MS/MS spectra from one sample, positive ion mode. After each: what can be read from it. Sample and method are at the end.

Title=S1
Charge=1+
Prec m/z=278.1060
79.0543 = 77 (C6H7+)
84.0443 = 34 (C4H6NO+)
84.0807 = 22 (C5H10N+)
87.0740 = 15
91.0542 = 96 (C7H7+)
97.0651 = 98 (C6H9O+)
105.0700 = 100 (C8H9+)
117.0700 = 70 (C9H9+)
122.0274 = 34 (C3H8NO2S+)
130.0500 = 65 (C5H8NO3+)
155.0528 = 26 (C8H11OS+)
164.0377 = 20
191.0853 = 43
192.0926 = 18
205.1009 = 22
233.1327 = 87
236.0972 = 17 (C9H18NO4S+ (C2H2O lost))
-> Ion C11H20NO5S+, likely [M+H]+ of C11H19NO5S; structure open. Likely class: Carboxylic acids and derivatives. RT 2.5 min.

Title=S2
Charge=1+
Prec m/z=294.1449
56.0499 = 5 (C3H6N+)
58.0654 = 7 (C3H8N+)
83.0604 = 74 (C4H7N2+)
84.0445 = 73 (C4H6NO+)
101.0710 = 10 (C4H9N2O+)
120.0808 = 100 (C8H10N+)
130.0499 = 8 (C5H8NO3+)
166.0858 = 38 (C7H13NNaO2+)
189.9414 = 7
231.1125 = 18 (C11H16N2NaO2+ (CH5NO2 lost))
276.1340 = 71 (C12H19N3NaO3+ (H2O lost))
277.1187 = 43 (C12H18N2NaO4+ (NH3 lost))
-> Ion C12H21N3NaO4+, likely [M+Na]+ of C12H21N3O4; structure open. This ion alone may not settle the call. RT 3.2 min.

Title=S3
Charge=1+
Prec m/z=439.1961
60.0450 = 10 (C2H6NO+)
84.0449 = 7 (C4H6NO+)
85.0291 = 7 (C4H5O2+)
96.0449 = 8 (C5H6NO+)
106.0662 = 7 (C7H8N+)
122.0612 = 9 (C7H8NO+)
132.0454 = 8 (C8H6NO+)
134.0611 = 15 (C8H8NO+)
136.0403 = 21 (C7H6NO2+)
138.0557 = 9 (C7H8NO2+)
150.0563 = 32 (C8H8NO2+)
151.0404 = 26 (C8H7O3+)
178.0515 = 31 (C9H8NO3+)
179.0354 = 33 (C9H7O4+)
182.0463 = 30 (C8H8NO4+)
196.0622 = 31 (C9H10NO4+)
238.0737 = 15 (C11H12NO5+)
256.0832 = 9
298.0942 = 15
316.1047 = 33
358.1155 = 100 (C15H20NO9+ (C2H11NO2 lost))
376.1264 = 70 (C15H22NO10+ (C2H9NO lost))
-> Ion C17H31N2O11+, likely [M+NH4]+ of C17H27NO11; structure open. RT 3.3 min.

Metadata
Source: Mus musculus
Mass spectrometer: Q Exactive
Project: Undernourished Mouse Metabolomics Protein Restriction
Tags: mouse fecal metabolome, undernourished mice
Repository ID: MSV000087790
